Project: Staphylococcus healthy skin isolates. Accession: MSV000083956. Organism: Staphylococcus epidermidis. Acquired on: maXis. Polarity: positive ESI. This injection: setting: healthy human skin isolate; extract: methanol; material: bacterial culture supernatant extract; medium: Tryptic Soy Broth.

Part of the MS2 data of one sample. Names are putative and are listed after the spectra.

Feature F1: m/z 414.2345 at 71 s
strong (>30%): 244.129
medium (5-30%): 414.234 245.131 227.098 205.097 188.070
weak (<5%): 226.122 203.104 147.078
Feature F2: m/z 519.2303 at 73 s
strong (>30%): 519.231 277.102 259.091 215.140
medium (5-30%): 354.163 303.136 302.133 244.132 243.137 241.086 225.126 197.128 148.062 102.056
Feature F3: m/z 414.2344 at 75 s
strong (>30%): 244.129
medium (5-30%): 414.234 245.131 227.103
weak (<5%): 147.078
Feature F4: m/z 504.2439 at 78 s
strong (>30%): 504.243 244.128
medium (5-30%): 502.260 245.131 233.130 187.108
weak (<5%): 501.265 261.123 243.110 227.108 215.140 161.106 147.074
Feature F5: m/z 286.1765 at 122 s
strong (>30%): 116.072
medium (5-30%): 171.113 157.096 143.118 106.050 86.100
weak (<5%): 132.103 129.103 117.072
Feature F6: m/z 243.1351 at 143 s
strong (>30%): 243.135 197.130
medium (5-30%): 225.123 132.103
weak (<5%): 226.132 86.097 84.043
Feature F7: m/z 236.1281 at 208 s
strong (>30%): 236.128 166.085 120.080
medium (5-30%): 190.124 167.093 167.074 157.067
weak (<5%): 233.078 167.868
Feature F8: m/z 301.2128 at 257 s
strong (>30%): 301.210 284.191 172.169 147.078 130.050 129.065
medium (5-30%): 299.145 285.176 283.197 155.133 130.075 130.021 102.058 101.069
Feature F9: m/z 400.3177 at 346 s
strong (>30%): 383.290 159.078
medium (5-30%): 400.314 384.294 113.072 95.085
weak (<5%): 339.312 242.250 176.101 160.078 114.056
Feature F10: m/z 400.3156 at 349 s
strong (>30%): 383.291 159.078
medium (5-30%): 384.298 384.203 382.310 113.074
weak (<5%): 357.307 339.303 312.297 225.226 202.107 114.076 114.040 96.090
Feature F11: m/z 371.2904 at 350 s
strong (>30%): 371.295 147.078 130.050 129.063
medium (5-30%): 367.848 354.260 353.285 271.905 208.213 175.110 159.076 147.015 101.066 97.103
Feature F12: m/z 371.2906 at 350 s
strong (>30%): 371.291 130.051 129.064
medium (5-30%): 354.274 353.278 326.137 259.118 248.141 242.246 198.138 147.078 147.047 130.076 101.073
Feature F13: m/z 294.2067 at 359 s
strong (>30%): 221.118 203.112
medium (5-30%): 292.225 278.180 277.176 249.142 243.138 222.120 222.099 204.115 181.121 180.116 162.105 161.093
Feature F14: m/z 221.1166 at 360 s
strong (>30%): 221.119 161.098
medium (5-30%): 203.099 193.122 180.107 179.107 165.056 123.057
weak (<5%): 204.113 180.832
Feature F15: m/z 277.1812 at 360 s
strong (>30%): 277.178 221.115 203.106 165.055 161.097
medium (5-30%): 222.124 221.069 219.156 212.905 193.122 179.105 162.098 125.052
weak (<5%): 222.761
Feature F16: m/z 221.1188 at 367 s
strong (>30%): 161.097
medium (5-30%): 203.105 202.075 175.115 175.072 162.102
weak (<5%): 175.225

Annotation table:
F1 (414.2345): Likely formula C18H31N5O6 ([M+H]+, ion C18H32N5O6+). Likely class: Polypeptides.
Structure candidates for C18H31N5O6 [M+H]+, most likely first: 0.06 CC(N)C(=O)NC(C(=O)N1CCCC1C(=O)NC(CCC(N)=O)C(=O)O)C(C)C (in silico) | 0.06 CCC(C)C(NC(=O)CN)C(=O)N1CCCC1C(=O)NC(CCC(N)=O)C(=O)O (in silico) | 0.04 CC(C)CC(NC(=O)CN)C(=O)N1CCCC1C(=O)NC(CCC(N)=O)C(=O)O (in silico) | 0.84 other
F2 (519.2303): Likely formula C21H34N4O11 ([M+H]+, ion C21H35N4O11+). Likely class: Polypeptides.
F3 (414.2344): Likely formula C18H31N5O6 ([M+H]+, ion C18H32N5O6+). Likely class: Polypeptides.
Structure candidates for C18H31N5O6 [M+H]+, most likely first: 0.06 CC(N)C(=O)NC(C(=O)N1CCCC1C(=O)NC(CCC(N)=O)C(=O)O)C(C)C (in silico) | 0.06 CCC(C)C(NC(=O)CN)C(=O)N1CCCC1C(=O)NC(CCC(N)=O)C(=O)O (in silico) | 0.04 CC(C)CC(NC(=O)CN)C(=O)N1CCCC1C(=O)NC(CCC(N)=O)C(=O)O (in silico) | 0.84 other
F4 (504.2439): Likely formula C24H33N5O7 ([M+H]+, ion C24H34N5O7+). Likely class: Polypeptides.
Structure candidates for C24H33N5O7 [M+H]+, most likely first: 0.22 NC(=O)CCC(NC(=O)C1CCCN1C(=O)C(Cc1ccc(O)cc1)NC(=O)C1CCCN1)C(=O)O (in silico) | 0.78 other
F5 (286.1765): Likely formula C13H23N3O4 ([M+H]+, ion C13H24N3O4+). Likely class: Carboxylic acids and derivatives.
Structure candidates for C13H23N3O4 [M+H]+, most likely first: 0.26 Gly-Leu-Pro, CC(C)CC(NC(=O)CN)C(=O)N1CCCC1C(=O)O | 0.11 Gly-Ile-Pro, CCC(C)C(NC(=O)CN)C(=O)N1CCCC1C(=O)O | 0.05 CC(C)CC(N)C(=O)NCC(=O)N1CCCC1C(=O)O | 0.58 other
F6 (243.1351): The ion is C11H19N2O4+. Likely class: Carboxylic acids and derivatives.
F7 (236.1281): Best ion formula, uncertain: C13H18NO3+. Likely class: Carboxylic acids and derivatives.
Structure candidates for C13H17NO3 [M+H]+, most likely first: 0.29 2-(2-methylpropanoylamino)-3-phenylpropanoic acid, CC(C)C(=O)NC(Cc1ccccc1)C(=O)O | 0.16 Phe-C4:0, CCCC(=O)NC(Cc1ccccc1)C(=O)O | 0.55 other
F8 (301.2128): Likely formula C15H28N2O4 ([M+H]+, ion C15H29N2O4+). Likely class: Carboxylic acids and derivatives.
Structure candidates for C15H28N2O4 [M+H]+, most likely first: 0.30 Gln-C10:0, CCCCCCCCCC(=O)NC(CCC(N)=O)C(=O)O | 0.70 other
F9 (400.3177): Likely formula C21H41N3O4 ([M+H]+, ion C21H42N3O4+). Likely class: Carboxylic acids and derivatives.
Structure candidates for C21H41N3O4 [M+H]+, most likely first: 0.09 Citrulline-C15:0, CCCCCCCCCCCCCCC(=O)NC(CCCNC(N)=O)C(=O)O (in silico) | 0.91 other
F10 (400.3156): Likely formula C21H41N3O4 ([M+H]+, ion C21H42N3O4+). Likely class: Carboxylic acids and derivatives.
Structure candidates for C21H41N3O4 [M+H]+, most likely first: 0.09 Citrulline-C15:0, CCCCCCCCCCCCCCC(=O)NC(CCCNC(N)=O)C(=O)O (in silico) | 0.91 other
F11 (371.2904): The ion is C20H39N2O4+.
F12 (371.2906): The ion is C20H39N2O4+.
F13 (294.2067): The ion is C17H28NO3+.
F14 (221.1166): The ion is C13H17O3+.
F15 (277.1812): The ion is C17H25O3+.
F16 (221.1188): The ion is C13H17O3+.
